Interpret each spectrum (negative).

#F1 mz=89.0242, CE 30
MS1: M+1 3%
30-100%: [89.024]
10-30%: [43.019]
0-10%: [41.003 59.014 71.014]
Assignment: Ion formula C3H5O3-; adduct and structure open. (p = 1.00). Retention time: 227 s.
Annotated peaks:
41.003: C2HO- (CH4O2 lost)
43.019: C2H3O- (CH2O2 lost)
59.014: C2H3O2- (CH2O lost)
71.014: C3H3O2- (H2O lost)
89.024: C3H5O3- (precursor)

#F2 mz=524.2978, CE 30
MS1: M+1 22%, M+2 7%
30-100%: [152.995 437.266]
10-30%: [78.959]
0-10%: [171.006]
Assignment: LPS 18:0, C24H48NO9P, [M-H]- (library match). Branching and the place of the chain on the backbone are not determined. Retention time: 239 s.
Annotated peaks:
78.959: O3P-
152.995: C3H6O5P-
171.006: C3H8O6P-
437.266: C21H42O7P- (C3H5NO2 lost)

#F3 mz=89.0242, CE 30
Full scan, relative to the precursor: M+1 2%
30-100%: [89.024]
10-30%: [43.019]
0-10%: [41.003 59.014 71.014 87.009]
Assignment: Ion formula C3H5O3-; adduct and structure open. (p = 1.00). Retention time: 235 s.
Annotated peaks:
41.003: C2HO- (CH4O2 lost)
43.019: C2H3O- (CH2O2 lost)
59.014: C2H3O2- (CH2O lost)
71.014: C3H3O2- (H2O lost)
89.024: C3H5O3- (precursor)

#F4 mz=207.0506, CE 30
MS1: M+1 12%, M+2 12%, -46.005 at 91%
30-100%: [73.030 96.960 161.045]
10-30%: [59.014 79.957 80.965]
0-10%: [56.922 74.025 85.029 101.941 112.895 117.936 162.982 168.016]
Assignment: Ion formula C7H11O7-; adduct and structure open. (p = 0.99). Retention time: 234 s.
Annotated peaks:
59.014: C2H3O2-
73.030: C3H5O2-
85.029: C4H5O2-
161.045: C6H9O5- (CH2O2 lost)

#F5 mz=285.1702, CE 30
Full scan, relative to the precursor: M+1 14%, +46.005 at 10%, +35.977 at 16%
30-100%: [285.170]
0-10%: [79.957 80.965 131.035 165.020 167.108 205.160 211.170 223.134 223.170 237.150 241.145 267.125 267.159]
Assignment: C15H25O5-; most likely C15H26O5 as [M-H]-. No structure assigned. (p = 0.92). Retention time: 227 s.
Annotated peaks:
131.035: C5H7O4-
167.108: C10H15O2-
205.160: C14H21O- (CH4O4 lost)
211.170: C13H23O2- (C2H2O3 lost)
223.134: C13H19O3- (C2H6O2 lost)
223.170: C14H23O2- (CH2O3 lost)
237.150: C14H21O3- (CH4O2 lost)
267.159: C15H23O4- (H2O lost)
285.170: C15H25O5- (precursor)

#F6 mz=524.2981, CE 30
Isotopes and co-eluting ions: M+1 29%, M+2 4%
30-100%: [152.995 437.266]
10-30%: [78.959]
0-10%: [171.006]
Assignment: Lipid LPS 18:0 (C24H48NO9P, [M-H]-), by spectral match. Class: lysophosphatidylserine. Retention time: 230 s.
Annotated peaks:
78.959: O3P-
152.995: C3H6O5P-
171.006: C3H8O6P-
437.266: C21H42O7P- (C3H5NO2 lost)

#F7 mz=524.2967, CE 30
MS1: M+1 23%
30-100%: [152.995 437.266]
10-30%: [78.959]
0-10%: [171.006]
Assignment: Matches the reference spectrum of LPS 18:0: C24H48NO9P, ion [M-H]-. The spectrum gives chain length, not branching or attachment site. Retention time: 240 s.
Annotated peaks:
78.959: O3P-
152.995: C3H6O5P-
171.006: C3H8O6P-
437.266: C21H42O7P- (C3H5NO2 lost)

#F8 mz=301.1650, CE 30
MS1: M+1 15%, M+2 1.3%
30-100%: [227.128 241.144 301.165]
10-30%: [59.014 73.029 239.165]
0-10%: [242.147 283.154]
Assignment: Ion formula C15H25O6-; adduct and structure open. (p = 1.00). Retention time: 234 s.
Annotated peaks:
59.014: C2H3O2-
73.029: C3H5O2-
227.128: C12H19O4- (C3H6O2 lost)
239.165: C14H23O3- (CH2O3 lost)
241.144: C13H21O4- (C2H4O2 lost)
283.154: C15H23O5- (H2O lost)
301.165: C15H25O6- (precursor)

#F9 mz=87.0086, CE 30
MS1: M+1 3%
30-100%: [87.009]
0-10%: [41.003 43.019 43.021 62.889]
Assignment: Ion formula C3H3O3-; adduct and structure open. (p = 1.00). Retention time: 224 s.
Annotated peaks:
41.003: C2HO- (CH2O2 lost)
43.019: C2H3O- (CO2 lost)
87.009: C3H3O3- (precursor)

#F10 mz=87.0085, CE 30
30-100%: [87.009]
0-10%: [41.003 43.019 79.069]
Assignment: Ion formula C3H3O3-; adduct and structure open. (p = 1.00). Retention time: 237 s.
Annotated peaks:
41.003: C2HO- (CH2O2 lost)
43.019: C2H3O- (CO2 lost)
87.009: C3H3O3- (precursor)

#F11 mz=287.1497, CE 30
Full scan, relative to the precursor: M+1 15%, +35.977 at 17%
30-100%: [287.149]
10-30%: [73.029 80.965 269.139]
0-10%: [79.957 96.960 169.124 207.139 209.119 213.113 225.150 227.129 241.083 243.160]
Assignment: Ion formula C14H23O6-; adduct and structure open. (p = 1.00). Retention time: 223 s.
Annotated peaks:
73.029: C3H5O2-
169.124: C10H17O2-
207.139: C13H19O2- (CH4O4 lost)
209.119: C12H17O3- (C2H6O3 lost)
213.113: C11H17O4- (C3H6O2 lost)
225.150: C13H21O3- (CH2O3 lost)
243.160: C13H23O4- (CO2 lost)
269.139: C14H21O5- (H2O lost)
287.149: C14H23O6- (precursor)

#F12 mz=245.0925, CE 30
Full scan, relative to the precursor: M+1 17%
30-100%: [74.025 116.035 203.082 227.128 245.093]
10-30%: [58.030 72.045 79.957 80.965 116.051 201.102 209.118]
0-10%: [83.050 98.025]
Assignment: C13H14N2O3, seen as [M-H]-; assigned to N-Acetyltryptophan, CC(=O)NC(Cc1c[nH]c2ccccc12)C(=O)O. (p = 0.93). Retention time: 232 s.
Annotated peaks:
58.030: C2H4NO-
72.045: C3H6NO-
74.025: C2H4NO2- glycinate
83.050: C5H7O-
98.025: C4H4NO2-
116.035: C4H6NO3-
116.051: C8H6N-
201.102: C12H13N2O- (CO2 lost)
203.082: C11H11N2O2- (C2H2O lost)
245.093: C13H13N2O3- (precursor)
Chance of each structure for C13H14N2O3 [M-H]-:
N-Acetyltryptophan, CC(=O)NC(Cc1c[nH]c2ccccc12)C(=O)O: 0.93
other: 0.07

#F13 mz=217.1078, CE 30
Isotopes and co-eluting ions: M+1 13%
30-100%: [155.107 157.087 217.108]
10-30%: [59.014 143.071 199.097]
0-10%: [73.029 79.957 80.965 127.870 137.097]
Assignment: Ion formula C10H17O5-; adduct and structure open. (p = 1.00). Retention time: 221 s.
Annotated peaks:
59.014: C2H3O2-
73.029: C3H5O2-
143.071: C7H11O3- (C3H6O2 lost)
155.107: C9H15O2- (CH2O3 lost)
157.087: C8H13O3- (C2H4O2 lost)
199.097: C10H15O4- (H2O lost)
217.108: C10H17O5- (precursor)

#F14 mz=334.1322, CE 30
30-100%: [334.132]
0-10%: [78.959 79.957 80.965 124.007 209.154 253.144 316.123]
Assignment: C14H24NO6S-; most likely C14H25NO6S as [M-H]-. No structure assigned. (p = 0.84). Retention time: 229 s.
Annotated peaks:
80.965: HO3S-
124.007: C2H6NO3S-
209.154: C13H21O2-
253.144: C14H21O4- (H3NO2S lost)
316.123: C14H22NO5S- (H2O lost)
334.132: C14H24NO6S- (precursor)

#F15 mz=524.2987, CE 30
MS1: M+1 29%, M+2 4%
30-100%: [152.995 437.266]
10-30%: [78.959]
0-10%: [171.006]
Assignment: Lipid LPS 18:0 (C24H48NO9P, [M-H]-), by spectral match. Branching and the place of the chain on the backbone are not determined. Retention time: 222 s.
Annotated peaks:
78.959: O3P-
152.995: C3H6O5P-
171.006: C3H8O6P-
437.266: C21H42O7P- (C3H5NO2 lost)

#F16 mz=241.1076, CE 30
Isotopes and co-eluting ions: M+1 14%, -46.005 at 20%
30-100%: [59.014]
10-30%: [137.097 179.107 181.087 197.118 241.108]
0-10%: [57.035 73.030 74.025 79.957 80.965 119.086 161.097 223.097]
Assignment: Ion formula C12H17O5-; adduct and structure open. (p = 1.00). Retention time: 233 s.
Annotated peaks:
59.014: C2H3O2-
73.030: C3H5O2-
137.097: C9H13O-
179.107: C11H15O2- (CH2O3 lost)
181.087: C10H13O3- (C2H4O2 lost)
197.118: C11H17O3- (CO2 lost)
241.108: C12H17O5- (precursor)

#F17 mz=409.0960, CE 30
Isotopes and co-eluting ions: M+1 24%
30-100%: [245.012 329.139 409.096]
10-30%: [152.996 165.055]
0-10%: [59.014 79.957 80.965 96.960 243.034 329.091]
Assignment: C19H21O8S-; most likely C19H22O8S as [M-H]-. No structure assigned. (p = 0.99). Retention time: 241 s.
Annotated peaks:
80.965: HO3S-
165.055: C9H9O3-
245.012: C9H9O6S-
329.139: C19H21O5- (SO3 lost)
409.096: C19H21O8S- (precursor)

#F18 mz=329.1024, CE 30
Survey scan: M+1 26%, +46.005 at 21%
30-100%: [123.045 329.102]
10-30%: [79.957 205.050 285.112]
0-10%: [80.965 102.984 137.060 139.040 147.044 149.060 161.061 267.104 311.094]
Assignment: Ion formula C18H17O6-; adduct and structure open. (p = 1.00). Retention time: 228 s.
Annotated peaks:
123.045: C7H7O2-
137.060: C8H9O2-
139.040: C7H7O3-
147.044: C9H7O2-
161.061: C10H9O2-
205.050: C11H9O4-
285.112: C17H17O4- (CO2 lost)
329.102: C18H17O6- (precursor)

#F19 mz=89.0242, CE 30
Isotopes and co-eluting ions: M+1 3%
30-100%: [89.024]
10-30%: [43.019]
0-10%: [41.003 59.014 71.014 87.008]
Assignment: Ion formula C3H5O3-; adduct and structure open. (p = 1.00). Retention time: 231 s.
Annotated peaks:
41.003: C2HO- (CH4O2 lost)
43.019: C2H3O- (CH2O2 lost)
59.014: C2H3O2- (CH2O lost)
71.014: C3H3O2- (H2O lost)
89.024: C3H5O3- (precursor)

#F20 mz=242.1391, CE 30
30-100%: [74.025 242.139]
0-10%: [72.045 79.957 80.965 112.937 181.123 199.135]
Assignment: C12H20NO4-; most likely C12H21NO4 as [M-H]-. No structure assigned. Likely class: Carboxylic acids and derivatives. (p = 0.98). Retention time: 230 s.
Annotated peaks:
72.045: C3H6NO-
74.025: C2H4NO2-
242.139: C12H20NO4- (precursor)

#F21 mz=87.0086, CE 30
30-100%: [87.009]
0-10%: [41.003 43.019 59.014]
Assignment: Ion formula C3H3O3-; adduct and structure open. (p = 1.00). Retention time: 228 s.
Annotated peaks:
41.003: C2HO- (CH2O2 lost)
43.019: C2H3O- (CO2 lost)
59.014: C2H3O2- (CO lost)
87.009: C3H3O3- (precursor)

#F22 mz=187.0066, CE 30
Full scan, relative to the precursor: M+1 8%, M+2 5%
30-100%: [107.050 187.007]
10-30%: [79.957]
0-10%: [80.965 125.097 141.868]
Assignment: Ion formula C7H7O4S-; adduct and structure open. Likely class: Organic sulfuric acids and derivatives. (p = 1.00). Retention time: 223 s.
Annotated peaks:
80.965: HO3S-
107.050: C7H7O- (SO3 lost)
187.007: C7H7O4S- (precursor)

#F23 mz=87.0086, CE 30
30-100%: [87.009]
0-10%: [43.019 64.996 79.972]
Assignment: Ion formula C3H3O3-; adduct and structure open. (p = 1.00). Retention time: 232 s.
Annotated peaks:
43.019: C2H3O- (CO2 lost)
87.009: C3H3O3- (precursor)

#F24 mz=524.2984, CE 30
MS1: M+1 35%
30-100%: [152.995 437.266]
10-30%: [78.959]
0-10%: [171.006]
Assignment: LPS 18:0, C24H48NO9P, [M-H]- (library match). The spectrum gives chain length, not branching or attachment site. Class: lysophosphatidylserine. Retention time: 234 s.
Annotated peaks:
78.959: O3P-
152.995: C3H6O5P-
171.006: C3H8O6P-
437.266: C21H42O7P- (C3H5NO2 lost)

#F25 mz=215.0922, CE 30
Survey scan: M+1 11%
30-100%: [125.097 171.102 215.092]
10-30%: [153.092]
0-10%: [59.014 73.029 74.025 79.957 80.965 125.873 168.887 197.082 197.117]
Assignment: C10H15O5-; most likely C10H16O5 as [M-H]-. No structure assigned. (p = 0.99). Retention time: 221 s.
Annotated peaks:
59.014: C2H3O2-
125.097: C8H13O- (C2H2O4 lost)
153.092: C9H13O2- (CH2O3 lost)
171.102: C9H15O3- (CO2 lost)
197.082: C10H13O4- (H2O lost)
215.092: C10H15O5- (precursor)

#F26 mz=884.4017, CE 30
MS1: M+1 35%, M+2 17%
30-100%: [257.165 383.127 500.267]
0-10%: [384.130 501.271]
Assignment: Unassigned. Retention time: 228 s.

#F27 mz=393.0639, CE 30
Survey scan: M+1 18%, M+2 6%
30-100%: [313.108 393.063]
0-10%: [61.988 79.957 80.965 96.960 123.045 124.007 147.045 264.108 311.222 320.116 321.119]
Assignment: C18H17O8S-; most likely C18H18O8S as [M-H]-. No structure assigned. (p = 0.96). Retention time: 235 s.
Annotated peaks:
80.965: HO3S-
123.045: C7H7O2-
313.108: C18H17O5- (SO3 lost)
393.063: C18H17O8S- (precursor)

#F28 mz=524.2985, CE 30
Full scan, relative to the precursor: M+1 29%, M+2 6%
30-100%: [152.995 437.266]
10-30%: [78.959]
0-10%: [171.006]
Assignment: LPS 18:0, C24H48NO9P, [M-H]- (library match). Retention time: 226 s.
Annotated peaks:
78.959: O3P-
152.995: C3H6O5P-
171.006: C3H8O6P-
437.266: C21H42O7P- (C3H5NO2 lost)

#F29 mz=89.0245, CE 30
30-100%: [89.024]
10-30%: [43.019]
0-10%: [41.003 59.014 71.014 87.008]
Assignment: Ion formula C3H5O3-; adduct and structure open. (p = 1.00). Retention time: 240 s.
Annotated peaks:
41.003: C2HO- (CH4O2 lost)
43.019: C2H3O- (CH2O2 lost)
59.014: C2H3O2- (CH2O lost)
71.014: C3H3O2- (H2O lost)
89.024: C3H5O3- (precursor)

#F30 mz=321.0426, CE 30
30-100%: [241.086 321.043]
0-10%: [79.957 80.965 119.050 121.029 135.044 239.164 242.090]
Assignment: C15H13O6S-; most likely C15H14O6S as [M-H]-. No structure assigned. (p = 0.99). Retention time: 241 s.
Annotated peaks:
80.965: HO3S-
121.029: C7H5O2-
241.086: C15H13O3- (SO3 lost)
321.043: C15H13O6S- (precursor)
Chance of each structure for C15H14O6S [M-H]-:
O=S(=O)(O)Oc1ccc(C2COc3cc(O)ccc3C2)cc1: 0.44
O=S(=O)(O)Oc1ccc2c(c1)OCC(c1ccc(O)cc1)C2 (in silico): 0.03
other: 0.53

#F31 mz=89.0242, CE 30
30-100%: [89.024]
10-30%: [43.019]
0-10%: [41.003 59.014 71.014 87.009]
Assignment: Ion formula C3H5O3-; adduct and structure open. (p = 1.00). Retention time: 239 s.
Annotated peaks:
41.003: C2HO- (CH4O2 lost)
43.019: C2H3O- (CH2O2 lost)
59.014: C2H3O2- (CH2O lost)
71.014: C3H3O2- (H2O lost)
89.024: C3H5O3- (precursor)

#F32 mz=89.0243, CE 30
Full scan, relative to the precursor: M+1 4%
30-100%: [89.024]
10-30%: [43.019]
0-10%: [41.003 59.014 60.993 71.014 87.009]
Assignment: Ion formula C3H5O3-; adduct and structure open. (p = 1.00). Retention time: 222 s.
Annotated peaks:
41.003: C2HO- (CH4O2 lost)
43.019: C2H3O- (CH2O2 lost)
59.014: C2H3O2- (CH2O lost)
71.014: C3H3O2- (H2O lost)
89.024: C3H5O3- (precursor)

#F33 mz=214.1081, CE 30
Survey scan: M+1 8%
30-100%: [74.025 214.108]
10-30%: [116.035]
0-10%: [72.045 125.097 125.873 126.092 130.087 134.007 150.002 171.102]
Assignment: C10H16NO4-; most likely C10H17NO4 as [M-H]-. No structure assigned. Likely class: Carboxylic acids and derivatives. (p = 0.96). Retention time: 222 s.
Annotated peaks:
74.025: C2H4NO2-
116.035: C4H6NO3- (C6H10O lost)
171.102: C9H15O3- (HNCO lost)
214.108: C10H16NO4- (precursor)

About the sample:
Organism: Mus musculus
Instrument: Thermo Orbitrap Exploris 120
This injection: extract: 80% methanol-water; time: 8 weeks; strain: C57BL/6J; dose: 0 mg/kg; treatment: saline control (gavage); material: ileal contents
Title: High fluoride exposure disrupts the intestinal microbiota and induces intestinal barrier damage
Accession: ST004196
